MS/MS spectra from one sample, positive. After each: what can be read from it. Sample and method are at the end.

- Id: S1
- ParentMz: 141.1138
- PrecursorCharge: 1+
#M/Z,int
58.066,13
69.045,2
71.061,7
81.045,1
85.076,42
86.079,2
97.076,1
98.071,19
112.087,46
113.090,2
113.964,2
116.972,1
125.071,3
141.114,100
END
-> Fragments: 112.087 C5H10N3+, 85.076 C4H9N2+. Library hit: Methenamine; C6H12N4; [M+H]+; C1N2CN3CN1CN(C2)C3. Compound class: Organoheterocyclic compounds / Triazinanes. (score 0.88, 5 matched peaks). Elutes at 0.2 min.

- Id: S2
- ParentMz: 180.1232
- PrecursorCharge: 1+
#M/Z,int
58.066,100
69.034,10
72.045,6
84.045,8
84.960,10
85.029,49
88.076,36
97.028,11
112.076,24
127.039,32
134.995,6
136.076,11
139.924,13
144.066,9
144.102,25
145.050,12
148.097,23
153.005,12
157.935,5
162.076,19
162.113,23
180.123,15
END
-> Main product ions: 148.097 C6H14NO3+, 144.102 C7H14NO2+, 112.076 C6H10NO+, 88.076 C4H10NO+, 85.029 C4H5O2+, 58.066 C3H8N+. Formula C7H17NO4 ([M+H]+), rings plus double bonds: 0. No structure assigned. Elutes at 0.2 min.

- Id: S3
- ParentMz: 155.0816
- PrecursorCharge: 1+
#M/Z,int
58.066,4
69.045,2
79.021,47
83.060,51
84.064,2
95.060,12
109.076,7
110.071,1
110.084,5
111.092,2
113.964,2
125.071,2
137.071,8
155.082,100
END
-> Fragments: 137.071 C7H9N2O+, 109.076 C6H9N2+, 95.060 C5H7N2+, 83.060 C4H7N2+. Composition C7H11N2O2+; not identified further. Elutes at 0.3 min.

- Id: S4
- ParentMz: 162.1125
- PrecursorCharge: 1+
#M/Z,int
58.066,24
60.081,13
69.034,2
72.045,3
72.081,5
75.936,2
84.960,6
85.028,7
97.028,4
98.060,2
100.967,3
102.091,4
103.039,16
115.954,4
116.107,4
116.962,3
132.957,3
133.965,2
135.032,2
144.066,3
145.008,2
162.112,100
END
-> Composition C7H16NO3+; not identified further. Elutes at 0.3 min.

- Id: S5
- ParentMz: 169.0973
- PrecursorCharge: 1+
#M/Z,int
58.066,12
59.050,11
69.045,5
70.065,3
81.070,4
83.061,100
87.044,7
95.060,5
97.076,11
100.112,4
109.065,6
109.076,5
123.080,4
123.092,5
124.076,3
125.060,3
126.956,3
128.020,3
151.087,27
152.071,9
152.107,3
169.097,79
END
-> Main product ions: 151.087 C8H11N2O+, 83.061 C4H7N2+, 59.050 C3H7O+, 58.066 C3H8N+. Ion C8H13N2O2+, likely [M+H]+ of C8H12N2O2; structure open. Elutes at 0.3 min.

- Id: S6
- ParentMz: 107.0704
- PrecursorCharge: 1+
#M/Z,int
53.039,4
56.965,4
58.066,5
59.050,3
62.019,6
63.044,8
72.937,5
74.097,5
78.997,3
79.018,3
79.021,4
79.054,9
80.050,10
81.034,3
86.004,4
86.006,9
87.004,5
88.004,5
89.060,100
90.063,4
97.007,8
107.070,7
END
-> Fragment formulas: 89.060 C4H9O2+, 63.044 C2H7O2+. Ion C4H11O3+, likely [M+H]+ of C4H10O3; structure open. Elutes at 0.3 min.
Structure candidates for C4H10O3 [M+H]+, most likely first: Diethylene glycol, OCCOCCO, p=0.30; other, p=0.70

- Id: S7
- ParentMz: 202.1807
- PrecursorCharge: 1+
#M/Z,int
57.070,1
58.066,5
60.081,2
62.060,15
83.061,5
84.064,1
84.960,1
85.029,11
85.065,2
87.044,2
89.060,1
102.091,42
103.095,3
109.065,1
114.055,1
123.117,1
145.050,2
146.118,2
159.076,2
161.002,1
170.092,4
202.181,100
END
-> Fragments: 102.091 C5H12NO+, 85.065 C5H9O+, 62.060 C2H8NO+, 58.066 C3H8N+. Level 3: C11H23NO2 | [M+H]+ | 4-Hydroxy-1-(2-hydroxyethyl)-2,2,6,6-tetramethylpiperidine or isomer | CC1(C)CC(O)CC(C)(C)N1CCO. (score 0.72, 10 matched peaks). Elutes at 0.3 min.

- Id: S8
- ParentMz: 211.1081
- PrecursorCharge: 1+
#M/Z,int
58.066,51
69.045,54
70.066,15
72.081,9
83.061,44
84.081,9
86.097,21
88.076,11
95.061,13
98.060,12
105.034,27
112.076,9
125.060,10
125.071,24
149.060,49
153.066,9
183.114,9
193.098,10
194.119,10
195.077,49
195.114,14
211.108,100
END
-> Fragment formulas: 195.077 C9H11N2O3+, 149.060 C9H9O2+, 105.034 C7H5O+, 83.061 C4H7N2+, 69.045 C3H5N2+, 58.066 C3H8N+. Ion formula probably C10H15N2O3+. Elutes at 0.4 min.

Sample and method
Run details: blank injection
Repository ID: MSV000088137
